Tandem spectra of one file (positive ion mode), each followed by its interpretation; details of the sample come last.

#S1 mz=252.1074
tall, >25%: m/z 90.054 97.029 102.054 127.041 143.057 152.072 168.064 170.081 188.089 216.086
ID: Fragment formulas: 216.086 C9H14NO5+, 170.081 C8H12NO3+, 102.054 C4H8NO2+, 97.029 C5H5O2+. C9H18NO7+; most likely C9H17NO7 as [M+H]+. No structure assigned. Likely class: Carboxylic acids and derivatives. tR 2135 s.

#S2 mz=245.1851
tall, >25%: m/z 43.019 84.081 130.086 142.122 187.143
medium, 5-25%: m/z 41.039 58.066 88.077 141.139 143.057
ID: Main product ions: 187.143 C9H19N2O2+, 142.122 C8H16NO+, 84.081 C5H10N+, 43.019 C2H3O+. C12H25N2O3+; most likely C12H24N2O3 as [M+H]+. No structure assigned. Likely class: Carboxylic acids and derivatives. tR 2037 s.
Candidates for C12H24N2O3 [M+H]+, with the chance of each: 0.13 CC(=O)CC(C)(C)NCCCCC(N)C(=O)O (in silico) | 0.87 not listed

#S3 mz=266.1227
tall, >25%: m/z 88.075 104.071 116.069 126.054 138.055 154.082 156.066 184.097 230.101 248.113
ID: Assigned ions: 248.113 C10H18NO6+, 230.101 C10H16NO5+. C10H20NO7+; most likely C10H19NO7 as [M+H]+. No structure assigned. tR 1978 s.

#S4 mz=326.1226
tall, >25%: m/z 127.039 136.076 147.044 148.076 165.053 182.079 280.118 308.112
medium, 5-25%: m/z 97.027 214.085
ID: Peaks explained: 308.112 C15H18NO6+, 280.118 C14H18NO5+, 148.076 C9H10NO+. The ion is C15H20NO7+. Likely class: Carboxylic acids and derivatives. tR 1876 s.

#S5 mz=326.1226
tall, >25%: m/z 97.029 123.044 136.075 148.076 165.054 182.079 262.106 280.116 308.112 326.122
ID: Fragments: 308.112 C15H18NO6+, 280.116 C14H18NO5+, 165.054 C9H9O3+, 136.075 C8H10NO+. The ion is C15H20NO7+. Likely class: Carboxylic acids and derivatives. tR 1909 s.

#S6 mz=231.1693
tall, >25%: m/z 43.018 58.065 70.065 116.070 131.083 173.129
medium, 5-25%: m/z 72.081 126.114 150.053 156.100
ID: Fragments: 173.129 C8H17N2O2+, 116.070 C5H10NO2+, 70.065 C4H8N+. The ion is C11H23N2O3+. tR 1960 s.

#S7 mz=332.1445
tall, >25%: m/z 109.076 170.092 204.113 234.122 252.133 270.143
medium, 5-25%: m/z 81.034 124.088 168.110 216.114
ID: Main product ions: 270.143 C12H20N3O4+, 252.133 C12H18N3O3+, 204.113 C11H14N3O+, 170.092 C7H12N3O2+, 109.076 C6H9N2+, 81.034 C5H5O+. C13H22N3O7+; most likely C13H21N3O7 as [M+H]+. No structure assigned. tR 2154 s.
Candidates for C13H21N3O7 [M+H]+, with the chance of each: 0.08 Cn1cnc(CC(NCC(=O)C(O)C(O)C(O)CO)C(=O)O)c1 (in silico) | 0.04 Cn1cnc(CC(NCC2(O)OC(CO)C(O)C2O)C(=O)O)c1 (in silico) | 0.88 not listed

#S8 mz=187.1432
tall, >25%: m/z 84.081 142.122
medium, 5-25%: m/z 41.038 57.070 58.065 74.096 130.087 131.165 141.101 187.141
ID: Peaks explained: 142.122 C8H16NO+, 130.087 C6H12NO2+, 84.081 C5H10N+, 58.065 C3H8N+, 57.070 C4H9+, 41.038 C3H5+. Level 3: related to the [M+H]+ ion of NIL, CC(N)=NCCCCC(N)C(=O)O, with +CH -N (-0.9952 Da). That gives C9H18N2O2 ([M+H]+). The formula is firmer than the structure. tR 2101 s.

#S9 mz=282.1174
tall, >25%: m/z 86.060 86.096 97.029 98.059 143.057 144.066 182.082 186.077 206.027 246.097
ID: Assigned ions: 246.097 C10H16NO6+, 182.082 C9H12NO3+, 144.066 C6H10NO3+. C10H20NO8+; most likely C10H19NO8 as [M+H]+. No structure assigned. tR 2088 s.
Candidates for C10H19NO8 [M+H]+, with the chance of each: 0.09 CC(O)C(NCC1(O)OCC(O)C(O)C1O)C(=O)O | 0.09 CC(O)C(NC(C=O)C(O)C(O)C(O)CO)C(=O)O (in silico) | 0.04 N-(1-Deoxy-1-fructosyl)threonine, CC(O)C(NCC1(O)OC(CO)C(O)C1O)C(=O)O | 0.78 not listed

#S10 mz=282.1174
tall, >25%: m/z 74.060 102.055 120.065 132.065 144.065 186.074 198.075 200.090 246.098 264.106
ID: Fragment formulas: 246.098 C10H16NO6+, 144.065 C6H10NO3+, 102.055 C4H8NO2+, 74.060 C3H8NO+. C10H20NO8+; most likely C10H19NO8 as [M+H]+. No structure assigned. tR 2156 s.
Candidates for C10H19NO8 [M+H]+, with the chance of each: 0.09 CC(O)C(NCC1(O)OCC(O)C(O)C1O)C(=O)O | 0.06 CC(O)C(NCC(=O)C(O)C(O)C(O)CO)C(=O)O | 0.06 CC(O)C(NC(C=O)C(O)C(O)C(O)CO)C(=O)O (in silico) | 0.04 N-(1-Deoxy-1-fructosyl)threonine, CC(O)C(NCC1(O)OC(CO)C(O)C1O)C(=O)O | 0.75 not listed

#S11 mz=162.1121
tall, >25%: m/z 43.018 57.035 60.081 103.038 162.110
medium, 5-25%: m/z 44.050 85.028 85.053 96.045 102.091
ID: Fragment formulas: 103.038 C4H7O3+, 102.091 C5H12NO+, 85.028 C4H5O2+, 60.081 C3H10N+, 44.050 C2H6N+, 43.018 C2H3O+. [M+H]+, C7H15NO3, C[N+](C)(C)CC(O)CC(=O)[O-], Carnitine [level 2]. Belongs to Organic nitrogen compounds / Organonitrogen compounds. tR 1944 s.

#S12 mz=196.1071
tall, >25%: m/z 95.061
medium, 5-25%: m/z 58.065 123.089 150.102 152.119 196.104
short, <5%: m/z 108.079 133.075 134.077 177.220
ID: Fragments: 152.119 C8H14N3+, 150.102 C8H12N3+, 95.061 C5H7N2+, 58.065 C3H8N+. C9H14N3O2+; most likely C9H13N3O2 as [M+H]+. No structure assigned. tR 1886 s.

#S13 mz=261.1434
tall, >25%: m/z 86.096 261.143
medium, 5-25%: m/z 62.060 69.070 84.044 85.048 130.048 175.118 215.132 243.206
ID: Main product ions: 86.096 C5H12N+, 84.044 C4H6NO+. C11H21N2O5+; most likely C11H20N2O5 as [M+H]+. No structure assigned. Likely class: Carboxylic acids and derivatives. tR 1919 s.
Candidates for C11H20N2O5 [M+H]+, with the chance of each: 0.16 gamma-Glu-Ile, CCC(C)C(NC(=O)CCC(N)C(=O)O)C(=O)O | 0.13 gamma-Glutamylleucine, CC(C)CC(NC(=O)CCC(N)C(=O)O)C(=O)O | 0.08 Isoleucylglutamate, CCC(C)C(N)C(=O)NC(CCC(=O)O)C(=O)O | 0.63 not listed

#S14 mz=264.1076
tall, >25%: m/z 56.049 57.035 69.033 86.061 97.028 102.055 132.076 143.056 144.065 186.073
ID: Assigned ions: 144.065 C6H10NO3+, 97.028 C5H5O2+, 86.061 C4H8NO+. The ion is C10H18NO7+. tR 2119 s.

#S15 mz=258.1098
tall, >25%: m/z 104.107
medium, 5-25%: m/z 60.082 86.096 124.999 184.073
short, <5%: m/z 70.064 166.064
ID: Assigned ions: 184.073 C5H15NO4P+, 124.999 C2H6O4P+, 104.107 C5H14NO+. Level 2: Glycero-3-phosphocholine | C8H21NO6P | [M]+ | C[N+](C)(C)CCOP(=O)(O)OCC(O)CO. (Glycerophospholipids). tR 1975 s.

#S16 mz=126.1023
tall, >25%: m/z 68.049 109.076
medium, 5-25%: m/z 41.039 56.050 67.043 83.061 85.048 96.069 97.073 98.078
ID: Assigned ions: 109.076 C6H9N2+, 68.049 C4H6N+. C6H12N3+; most likely C6H11N3 as [M+H]+. No structure assigned. Likely class: Organonitrogen compounds. tR 1943 s.

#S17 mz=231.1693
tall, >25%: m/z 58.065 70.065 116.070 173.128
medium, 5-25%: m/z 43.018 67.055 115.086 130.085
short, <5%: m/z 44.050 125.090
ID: Main product ions: 173.128 C8H17N2O2+, 116.070 C5H10NO2+, 70.065 C4H8N+. The ion is C11H23N2O3+. tR 2076 s.

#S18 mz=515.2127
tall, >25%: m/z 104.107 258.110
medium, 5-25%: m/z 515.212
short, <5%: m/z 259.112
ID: Fragments: 258.110 C8H21NO6P+, 104.107 C5H14NO+. The ion is C16H41N2O12P2+. Likely class: Glycerophospholipids. tR 2070 s.

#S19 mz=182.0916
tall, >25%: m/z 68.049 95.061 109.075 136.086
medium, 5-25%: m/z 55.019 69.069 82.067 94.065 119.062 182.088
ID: Main product ions: 136.086 C7H10N3+, 109.075 C6H9N2+, 95.061 C5H7N2+. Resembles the [M+H]+ spectrum of histidine (NC(Cc1c[nH]cn1)C(=O)O, m/z 156.0768); the precursor differs by +C2H2. So [M+H]+ of C8H11N3O2. The scaffold is a hypothesis. tR 1981 s.

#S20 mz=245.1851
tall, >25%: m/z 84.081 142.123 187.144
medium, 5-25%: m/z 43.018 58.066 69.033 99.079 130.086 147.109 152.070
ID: Peaks explained: 187.144 C9H19N2O2+, 142.123 C8H16NO+, 84.081 C5H10N+, 58.066 C3H8N+. C12H25N2O3+; most likely C12H24N2O3 as [M+H]+. No structure assigned. Likely class: Carboxylic acids and derivatives. tR 1976 s.
Candidates for C12H24N2O3 [M+H]+, with the chance of each: 0.13 CC(=O)CC(C)(C)NCCCCC(N)C(=O)O (in silico) | 0.87 not listed

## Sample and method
Species: Homo sapiens
Mass spectrometer: 6545 Q-TOF LC/MS
Study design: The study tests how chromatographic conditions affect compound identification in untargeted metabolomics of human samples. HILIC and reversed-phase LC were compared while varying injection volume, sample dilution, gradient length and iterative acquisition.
Sample: dose: 20 uL injection
Title: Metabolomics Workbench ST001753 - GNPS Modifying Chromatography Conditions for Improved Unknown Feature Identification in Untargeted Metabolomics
Tags: GNPS
